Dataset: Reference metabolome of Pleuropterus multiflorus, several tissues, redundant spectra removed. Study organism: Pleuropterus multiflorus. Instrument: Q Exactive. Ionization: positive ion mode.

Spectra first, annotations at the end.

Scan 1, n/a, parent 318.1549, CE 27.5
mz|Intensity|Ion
69.0344|0.115|C4H5O+
72.0816|0.490|
84.0450|0.096|
85.0291|0.611|C4H5O2+
86.0971|0.443|
95.0497|0.247|C6H7O+
97.0290|0.198|C5H5O2+
102.0554|0.077|
121.0288|0.170|C7H5O2+ (C7H19NO5 lost)
121.0650|0.385|C8H9O+ (C6H15NO6 lost)
127.0393|0.115|C6H7O3+ (C8H17NO4 lost)
132.1020|0.074|
138.0552|0.434|
139.0391|1.000|C7H7O3+ (C7H17NO4 lost)
145.0498|0.256|C6H9O4+ (C8H15NO3 lost)
156.0657|0.268|C7H10NO3+ (C7H14O4 lost)
159.0771|0.086|
180.0865|0.134|C6H14NO5+ (C8H10O2 lost)
187.0734|0.136|
189.1234|0.084|
201.1235|0.348|
229.1187|0.117|
Scan 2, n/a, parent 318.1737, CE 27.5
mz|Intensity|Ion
55.0188|0.022|
56.0505|0.028|
58.9959|0.030|
79.0550|0.039|
81.0706|0.130|C6H9+
85.0113|0.081|C4H5S+
86.0066|0.168|C3H4NS+
87.0269|0.100|C4H7S+
98.0970|0.070|C6H12N+
113.0423|0.064|C6H9S+
132.0116|0.393|C4H6NO2S+ (C11H22O2 lost)
156.0844|0.045|C8H14NS+ (C7H14O4 lost)
159.0476|0.295|C7H11O2S+ (C8H17NO2 lost)
202.0897|1.000|C9H16NO2S+ (C6H12O2 lost)
212.0741|0.105|
282.1524|0.149|C15H24NO2S+ (2 H2O lost)
300.1631|0.109|C15H26NO3S+ (H2O lost)
318.1741|0.071|C15H28NO4S+ precursor
Scan 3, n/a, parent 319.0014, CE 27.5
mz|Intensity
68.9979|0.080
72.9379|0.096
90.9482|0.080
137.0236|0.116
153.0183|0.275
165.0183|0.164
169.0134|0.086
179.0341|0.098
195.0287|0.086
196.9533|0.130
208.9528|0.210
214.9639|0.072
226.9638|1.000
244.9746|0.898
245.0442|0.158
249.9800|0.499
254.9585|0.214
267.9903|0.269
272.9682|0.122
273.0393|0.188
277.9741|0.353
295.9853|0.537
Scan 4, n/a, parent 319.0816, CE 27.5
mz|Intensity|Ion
68.9980|0.194|C3HO2+
111.0081|0.124|C5H3O3+ from *c1cc(=O)cc(O)o1
125.0600|0.055|C7H9O2+ (C9H6O5 lost)
127.0393|0.184|C6H7O3+ from *Cc1cc(=O)cc(O)o1
135.0807|0.042|
151.0392|0.860|C8H7O3+ (C8H8O4 lost)
153.0184|0.090|C7H5O4+ (C9H10O3 lost)
166.0502|0.043|
190.0627|0.069|
191.0705|0.474|C11H11O3+ (C5H4O4 lost)
193.0498|0.099|C10H9O4+ from *C1(O)CC(=O)c2c(C)cc(O)cc2O1
195.0294|0.077|C9H7O5+ (C7H8O2 lost)
217.0498|0.075|C12H9O4+ (C4H6O3 lost)
255.0662|0.034|
255.1129|0.042|
259.0604|1.000|C14H11O5+ (C2H4O2 lost)
273.1240|0.040|
283.0603|0.032|
283.1075|0.045|
301.0706|0.428|C16H13O6+ (H2O lost)
301.1183|0.198|
319.0813|0.056|C16H15O7+ precursor
Scan 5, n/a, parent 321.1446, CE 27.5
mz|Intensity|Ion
67.0551|0.082|C5H7+
81.0706|0.035|
94.0658|0.082|C6H8N+
118.0655|0.031|
122.0604|0.280|C7H8NO+ (C9H13NO4 lost)
130.0658|0.040|C9H8N+ (C7H13NO5 lost)
130.0866|0.039|
132.0806|0.044|C9H10N+ (C7H11NO5 lost)
136.0759|0.608|C8H10NO+ (C8H11NO4 lost)
144.0810|0.028|
146.0602|0.118|C9H8NO+ (C7H13NO4 lost)
147.0441|0.059|C9H7O2+ (C7H14N2O3 lost)
153.0183|0.032|
155.0228|0.025|
164.0708|1.000|C9H10NO2+ (C7H11NO3 lost)
177.0550|0.023|
182.0815|0.816|C9H12NO3+ (C7H9NO2 lost)
188.0706|0.132|C11H10NO2+ (C5H11NO3 lost)
242.1185|0.035|
247.0504|0.024|
259.1444|0.124|C15H19N2O2+ (CH2O3 lost)
275.0447|0.022|
Scan 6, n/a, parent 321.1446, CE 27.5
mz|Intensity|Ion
67.0551|0.088|C5H7+
81.0707|0.037|
94.0658|0.085|C6H8N+
118.0655|0.034|
122.0604|0.318|C7H8NO+ (C9H13NO4 lost)
130.0655|0.053|C9H8N+ (C7H13NO5 lost)
130.0866|0.049|C6H12NO2+ (C10H9NO3 lost)
132.0810|0.040|C9H10N+ (C7H11NO5 lost)
136.0759|0.619|C8H10NO+ (C8H11NO4 lost)
144.0809|0.035|
146.0602|0.114|C9H8NO+ (C7H13NO4 lost)
147.0442|0.059|C9H7O2+ (C7H14N2O3 lost)
153.0184|0.063|C7H5O4+ (C9H16N2O lost)
155.0234|0.042|
164.0708|1.000|C9H10NO2+ (C7H11NO3 lost)
182.0814|0.786|C9H12NO3+ (C7H9NO2 lost)
188.0708|0.121|C11H10NO2+ (C5H11NO3 lost)
219.0558|0.033|
242.1181|0.033|
247.0506|0.041|
259.1447|0.149|C15H19N2O2+ (CH2O3 lost)
275.0441|0.034|
Scan 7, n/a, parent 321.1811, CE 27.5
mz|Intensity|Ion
69.0343|0.104|C4H5O+
69.0708|0.031|
81.0706|0.037|
86.0971|0.985|C5H12N+
89.0391|0.031|
93.0704|0.033|
95.0498|0.025|
95.0861|0.036|
103.0547|0.041|C8H7+
107.0862|0.036|
109.1012|0.031|
117.0340|0.084|C8H5O+
120.0811|1.000|C8H10N+
121.1016|0.030|
127.0391|0.036|
128.1072|0.543|C7H14NO+ (C10H11NO3 lost)
145.0285|0.222|C9H5O2+ (C8H20N2O2 lost)
149.0598|0.053|C9H9O2+ (C8H16N2O2 lost)
156.1021|0.144|C8H14NO2+ (C9H11NO2 lost)
166.0865|0.687|C9H12NO2+ (C8H13NO2 lost)
177.0548|0.494|C10H9O3+ (C7H16N2O lost)
303.2314|0.025|
Scan 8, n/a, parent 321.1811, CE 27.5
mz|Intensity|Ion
55.0552|0.152|C4H7+
57.0344|0.131|C3H5O+
69.0343|0.158|C4H5O+
84.0451|0.156|C4H6NO+
85.0292|0.133|C4H5O2+
97.1019|0.196|C7H13+
117.0340|0.142|C8H5O+
130.0502|0.302|C5H8NO3+ (C12H17NO lost)
136.1122|0.190|C9H14N+ (C8H11NO4 lost)
145.0285|0.375|C9H5O2+ (C8H20N2O2 lost)
177.0549|0.680|C10H9O3+ (C7H16N2O lost)
192.1385|0.580|C12H18NO+ (C5H7NO3 lost)
202.1229|0.114|C13H16NO+ (C4H9NO3 lost)
204.1022|0.170|C12H14NO2+ (C5H11NO2 lost)
206.0816|0.219|C11H12NO3+ (C6H13NO lost)
234.1129|0.201|C13H16NO3+ (C4H9NO lost)
250.1082|0.189|C13H16NO4+ (C4H9N lost)
258.1494|0.296|C16H20NO2+ (CH5NO2 lost)
262.1076|0.445|C14H16NO4+ (C3H9N lost)
275.1753|0.132|C16H23N2O2+ (CH2O2 lost)
304.1545|0.708|C17H22NO4+ (NH3 lost)
321.1811|1.000|C17H25N2O4+ precursor
Scan 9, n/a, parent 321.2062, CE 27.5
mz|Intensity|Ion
67.0552|0.138|C5H7+
69.0344|0.115|C4H5O+
69.0708|0.119|C5H9+
79.0549|0.114|C6H7+
81.0706|0.235|C6H9+
93.0704|0.205|C7H9+
95.0861|0.273|C7H11+
105.0704|0.203|C8H9+
107.0859|0.211|C8H11+
109.0652|0.109|C7H9O+
109.1017|0.155|C8H13+
119.0858|0.138|C9H11+
121.1013|0.220|C9H13+
123.0809|0.442|C8H11O+ (C11H18O3 lost)
133.1013|0.129|C10H13+ (C9H16O4 lost)
145.1011|0.112|C11H13+ (C8H16O4 lost)
151.0755|1.000|C9H11O2+ (C10H18O2 lost)
177.0549|0.237|C10H9O3+ (C9H20O lost)
189.1278|0.275|C13H17O+ (C6H12O3 lost)
207.1382|0.676|C13H19O2+ (C6H10O2 lost)
303.2317|0.203|
321.2076|0.504|C19H29O4+ precursor
Scan 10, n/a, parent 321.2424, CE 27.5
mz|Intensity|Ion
55.0551|0.046|C4H7+
57.0706|0.024|C4H9+
67.0552|0.039|C5H7+
69.0706|0.044|C5H9+
79.0550|0.027|C6H7+
81.0707|0.054|C6H9+
83.0861|0.027|C6H11+
93.0704|0.045|C7H9+
95.0862|0.065|C7H11+
105.0702|0.021|C8H9+
107.0860|0.038|C8H11+
109.0652|0.108|C7H9O+
109.1014|0.024|C8H13+
119.0858|0.025|C9H11+
121.1013|0.028|C9H13+
123.0807|0.426|C8H11O+ (C12H22O2 lost)
135.0808|0.048|C9H11O+ (C11H22O2 lost)
137.0962|0.022|C9H13O+ (C11H20O2 lost)
179.1432|0.475|C12H19O+ (C8H14O2 lost)
265.1799|0.102|C16H25O3+ (C4H8 lost)
303.2315|0.028|C20H31O2+ (H2O lost)
321.2425|1.000|C20H33O3+ precursor
Scan 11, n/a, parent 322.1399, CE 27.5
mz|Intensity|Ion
70.0659|0.056|C4H8N+
76.0223|0.057|
84.0451|0.031|
90.0557|0.025|
91.0548|0.064|C7H7+
113.0715|0.042|C5H9N2O+
119.0495|0.204|C8H7O+
120.0810|0.022|
147.0442|1.000|C9H7O2+ (C6H13N3O3 lost)
159.0766|0.081|C6H11N2O3+ (C9H9NO2 lost)
176.1032|0.053|C6H14N3O3+ (C9H6O2 lost)
193.0643|0.032|
305.1135|0.036|
Scan 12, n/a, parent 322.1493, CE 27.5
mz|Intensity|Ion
55.0552|0.025|
59.0499|0.024|
67.0551|0.380|C5H7+
79.0548|0.037|
81.0705|0.094|C6H9+
83.0860|0.038|
87.0084|0.030|
91.0547|0.044|C7H7+
93.0704|0.040|C7H9+
109.0650|0.027|
109.1016|0.542|C8H13+
119.0858|0.079|C9H11+
137.0962|0.046|C9H13O+ (C4H11NO7 lost)
147.0804|0.042|C10H11O+ (C3H13NO7 lost)
155.1068|0.326|C9H15O2+ (C4H9NO6 lost)
163.0755|0.025|
173.1174|1.000|C9H17O3+ (C4H7NO5 lost)
193.0861|0.070|C11H13O3+ (C2H11NO5 lost)
209.0810|0.048|C11H13O4+ (C2H11NO4 lost)
255.0867|0.055|C12H15O6+ (CH9NO2 lost)
269.1022|0.493|C13H17O6+ (2 H2O + NH3 lost)
287.1131|0.167|C13H19O7+ (H2O + NH3 lost)
Scan 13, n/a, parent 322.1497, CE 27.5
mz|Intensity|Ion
67.0551|0.088|C5H7+
79.0550|0.208|C6H7+
81.0706|0.312|C6H9+
85.0290|0.065|C4H5O2+
91.0547|0.094|C7H7+
93.0704|0.071|C7H9+
95.0132|0.103|C5H3O2+
95.0499|0.061|C6H7O+
97.0654|0.152|C6H9O+
109.0652|0.197|C7H9O+
119.0861|0.066|C9H11+
139.0391|0.079|C7H7O3+ (C6H17NO5 lost)
147.0804|0.080|C10H11O+ (C3H13NO7 lost)
163.0756|0.089|C10H11O2+ (C3H13NO6 lost)
165.0912|0.180|C10H13O2+ (C3H11NO6 lost)
181.0856|0.071|C10H13O3+ (C3H11NO5 lost)
193.0863|0.185|C11H13O3+ (C2H11NO5 lost)
199.0967|0.119|C10H15O4+ (C3H9NO4 lost)
209.0811|0.090|C11H13O4+ (C2H11NO4 lost)
211.0969|0.104|C11H15O4+ (C2H9NO4 lost)
227.0916|0.089|C11H15O5+ (C2H9NO3 lost)
255.0865|1.000|C12H15O6+ (CH9NO2 lost)
Scan 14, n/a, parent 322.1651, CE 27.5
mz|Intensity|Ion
57.0344|0.106|C3H5O+
85.0291|0.170|C4H5O2+
94.0658|0.086|C6H8N+
120.0808|0.062|C8H10N+
132.0811|0.051|C9H10N+ (C8H14O5 lost)
134.0966|0.106|C9H12N+ (C8H12O5 lost)
148.0756|0.052|C9H10NO+ (C8H14O4 lost)
174.1278|0.085|C12H16N+ (C5H8O5 lost)
192.1386|0.103|C12H18NO+ (C5H6O4 lost)
202.1232|0.063|C13H16NO+ (C4H8O4 lost)
204.1021|0.108|C12H14NO2+ (C5H10O3 lost)
206.0813|0.109|C11H12NO3+ (C6H12O2 lost)
220.1334|0.066|C13H18NO2+ (C4H6O3 lost)
230.1544|0.063|C15H20NO+ (C2H4O4 lost)
234.1126|0.107|C13H16NO3+ (C4H8O2 lost)
250.1076|0.116|C13H16NO4+ (C4H8O lost)
258.1487|0.146|C16H20NO2+ (CH2O2 + H2O lost)
262.1078|0.140|C14H16NO4+ (C3H8O lost)
266.1389|0.077|C14H20NO4+ (C3H4O lost)
276.1595|0.216|C16H22NO3+ (CH2O2 lost)
304.1550|0.218|C17H22NO4+ (H2O lost)
322.1650|1.000|C17H24NO5+ precursor
Scan 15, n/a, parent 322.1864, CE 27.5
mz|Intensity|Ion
70.0660|0.042|
79.0550|0.037|C6H7+
81.0707|0.027|C6H9+
83.0499|0.032|
85.0293|0.051|C4H5O2+
107.0861|0.521|C8H11+
120.0813|0.021|
125.0965|1.000|C8H13O+ (C6H15NO6 lost)
160.0759|0.034|
Scan 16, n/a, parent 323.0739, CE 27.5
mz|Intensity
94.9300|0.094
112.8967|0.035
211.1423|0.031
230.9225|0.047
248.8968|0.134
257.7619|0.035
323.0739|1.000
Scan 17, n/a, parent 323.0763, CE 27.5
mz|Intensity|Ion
71.0135|0.031|
91.0549|0.094|C7H7+
119.0495|0.254|C8H7O+
131.0492|0.038|
132.0571|0.052|
133.0649|0.045|C9H9O+ (C6H6O7 lost)
145.0649|0.029|
147.0442|1.000|C9H7O2+ (C6H8O6 lost)
157.0652|0.047|C11H9O+ (C4H6O7 lost)
174.0680|0.036|
177.0544|0.038|
202.0626|0.077|
203.0706|0.033|
213.0549|0.051|C13H9O3+ (C2H6O5 lost)
230.0576|0.359|C13H10O4+•
231.0654|0.041|C13H11O4+ (C2H4O4 lost)
241.0498|0.042|C14H9O4+ (CH6O4 lost)
243.0654|0.070|C14H11O4+ (CH4O4 lost)
259.0602|0.051|C14H11O5+ (CH2O2 + H2O lost)
261.0762|0.036|
269.0448|0.077|C15H9O5+ (3 H2O lost)
323.0760|0.033|C15H15O8+ precursor
Scan 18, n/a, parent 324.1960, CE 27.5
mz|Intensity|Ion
79.0549|0.129|C6H7+
93.0706|0.009|
103.0547|0.293|C8H7+
105.0704|0.021|C8H9+
107.0496|0.173|C7H7O+
118.0654|0.047|C8H8N+
131.0493|0.093|C9H7O+ (C12H19NO lost)
132.0811|0.009|
146.0968|0.013|
160.1125|0.011|
163.0390|0.022|
176.1435|0.419|C12H18N+ (C9H8O2 lost)
324.1957|1.000|C21H26NO2+ precursor
Scan 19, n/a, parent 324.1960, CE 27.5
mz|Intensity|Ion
79.0550|0.149|C6H7+
93.0705|0.012|
103.0548|0.335|C8H7+
105.0704|0.023|C8H9+
107.0496|0.189|C7H7O+
118.0655|0.042|C8H8N+
121.0652|0.010|
131.0494|0.110|C9H7O+ (C12H19NO lost)
132.0809|0.017|
133.0889|0.009|
146.0964|0.017|
176.1436|0.438|C12H18N+ (C9H8O2 lost)
324.1959|1.000|C21H26NO2+ precursor
Scan 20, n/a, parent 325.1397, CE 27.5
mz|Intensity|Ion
85.0291|0.026|
118.0656|0.035|
133.0764|0.033|
145.0762|1.000|C9H9N2+ (C6H12O6 lost)
146.0840|0.020|
163.0395|0.042|C9H7O3+ (C6H14N2O3 lost)
163.0868|0.552|C9H11N2O+ (C6H10O5 lost)
325.1395|0.861|C15H21N2O6+ precursor
Scan 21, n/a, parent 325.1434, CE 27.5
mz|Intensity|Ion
235.0757|0.023|
248.0834|0.035|
249.0908|0.026|
263.0705|0.519|C17H11O3+ (C3H10O lost)
264.0782|0.018|
265.0857|0.041|C17H13O3+ (C3H8O lost)
275.1060|0.030|
277.0861|0.090|C18H13O3+ (C2H8O lost)
283.1333|0.018|
307.1330|0.760|C20H19O3+ (H2O lost)
325.1435|1.000|C20H21O4+ precursor
Scan 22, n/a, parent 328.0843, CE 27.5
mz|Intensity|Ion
57.0345|0.020|
61.0294|0.037|
69.0343|0.088|C4H5O+
81.0343|0.033|
85.0291|0.231|C4H5O2+
97.0290|0.082|C5H5O2+
98.9847|0.264|
109.0291|0.020|
127.0393|0.045|C6H7O3+
145.0496|0.045|C6H9O4+ (C8H9NO2S lost)
148.0217|0.721|C8H6NS+ (C6H12O6 lost)
163.0396|0.021|
166.0323|1.000|C8H8NOS+ (C6H10O5 lost)
174.9921|0.025|
328.0852|0.037|C14H18NO6S+ precursor
Scan 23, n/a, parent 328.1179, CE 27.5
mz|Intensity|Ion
89.0392|0.067|C7H5+
98.9847|0.101|
117.0338|0.234|C8H5O+
145.0285|0.560|C9H5O2+ (C9H13NO3 lost)
149.0599|0.080|C9H9O2+ (C9H9NO3 lost)
175.0392|0.020|
176.0426|0.022|
177.0547|1.000|C10H9O3+ (C8H9NO2 lost)
204.0656|0.020|
328.1178|0.059|C18H18NO5+ precursor
Scan 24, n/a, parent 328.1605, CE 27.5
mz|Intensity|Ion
57.0344|0.065|C3H5O+
57.0708|0.040|C4H9+
61.0293|0.023|
69.0344|0.034|
85.0292|0.138|C4H5O2+
85.0656|0.168|C5H9O+
97.0289|0.032|
98.9848|0.323|
103.0760|1.000|C5H11O2+
113.0602|0.039|
127.0394|0.029|
149.0811|0.248|C6H13O4+ (C6H13NO5 lost)
174.9925|0.035|
Scan 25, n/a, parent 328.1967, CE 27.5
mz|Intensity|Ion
57.0344|0.021|
59.0500|0.327|C3H7O+
70.0659|0.057|
72.0815|0.029|
73.0656|1.000|C4H9O+
85.0291|0.080|C4H5O2+
86.0972|0.049|
91.0551|0.020|
97.0291|0.026|
98.9847|0.338|
116.0706|0.035|
117.0914|0.070|C6H13O2+
119.0495|0.027|
131.1068|0.094|C7H15O2+ (C6H15NO6 lost)
147.0442|0.078|C9H7O2+ (C4H23NO6 lost)
148.0760|0.021|
149.1174|0.556|C7H17O3+ (C6H13NO5 lost)
174.9916|0.033|
236.0796|0.023|
264.0741|0.060|
282.0848|0.055|
310.0800|0.027|

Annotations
1 (318.1549): The ion is C14H24NO7+.
2 (318.1737): C15H28NO4S+; most likely C15H27NO4S as [M+H]+. No structure assigned. Class: Carboxylic acids and derivatives.
3 (319.0014): Unassigned.
4 (319.0816): Octoketide 4b, C16H14O7, [M+H]+, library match (level 2). SMILES C1C(=O)c2c(C)cc(O)cc2OC1(O)Cc1cc(=O)cc(O)o1
5 (321.1446): The ion is C16H21N2O5+.
6 (321.1446): The ion is C16H21N2O5+.
7 (321.1811): C17H25N2O4+; most likely C17H24N2O4 as [M+H]+. No structure assigned.
Candidates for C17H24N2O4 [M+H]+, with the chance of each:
CC(=O)NC(CC(C)C)C(=O)NC(Cc1ccccc1)C(=O)O 0.20
CCC(C)C(NC(C)=O)C(=O)NC(Cc1ccccc1)C(=O)O (in silico) 0.16
something else 0.64
8 (321.1811): C17H25N2O4+; most likely C17H24N2O4 as [M+H]+. No structure assigned.
9 (321.2062): The ion is C19H29O4+.
10 (321.2424): The ion is C20H33O3+.
11 (322.1399): C15H20N3O5+; most likely C15H19N3O5 as [M+H]+. No structure assigned.
Candidates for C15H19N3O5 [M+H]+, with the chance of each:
NC(=O)NCCCC(NC(=O)C=Cc1ccc(O)cc1)C(=O)O (in silico) 0.20
something else 0.80
12 (322.1493): C13H24NO8+; most likely C13H20O8 as [M+NH4]+. No structure assigned.
13 (322.1497): C13H24NO8+; most likely C13H20O8 as [M+NH4]+. No structure assigned.
14 (322.1651): The ion is C17H24NO5+.
15 (322.1864): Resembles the [M+NH4]+ spectrum of 2-(hydroxymethyl)-6-(6-hydroxy-6-methyl-3-propan-2-ylcyclohex-3-en-1-yl)oxyoxane-3,4,5-triol (CC(C)C1=CCC(C)(O)C(OC2OC(CO)C(O)C(O)C2O)C1, m/z 350.2173); the precursor differs by -C2H4. 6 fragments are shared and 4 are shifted. Ion C14H28NO7+, neutral C14H24O7. The link is tentative.
16 (323.0739): Not annotated.
17 (323.0763): C15H15O8+; most likely C15H14O8 as [M+H]+. No structure assigned.
18 (324.1960): The ion is C21H26NO2+.
19 (324.1960): The ion is C21H26NO2+.
20 (325.1397): C15H21N2O6+; most likely C15H20N2O6 as [M+H]+. No structure assigned.
Candidates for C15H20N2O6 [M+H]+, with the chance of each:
Cc1ccc2nc(COC3OC(CO)C(O)C(O)C3O)[nH]c2c1 (in silico) 0.14
something else 0.86
21 (325.1434): The ion is C20H21O4+.
22 (328.0843): C14H18NO6S+; most likely C14H17NO6S as [M+H]+. No structure assigned.
Candidates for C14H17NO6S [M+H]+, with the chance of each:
OCC1OC(OCc2nc3ccccc3s2)C(O)C(O)C1O (in silico) 0.20
something else 0.80
23 (328.1179): The ion is C18H18NO5+.
24 (328.1605): C12H26NO9+; most likely C12H22O9 as [M+NH4]+. No structure assigned.
25 (328.1967): C13H30NO8+; most likely C13H26O8 as [M+NH4]+. No structure assigned.
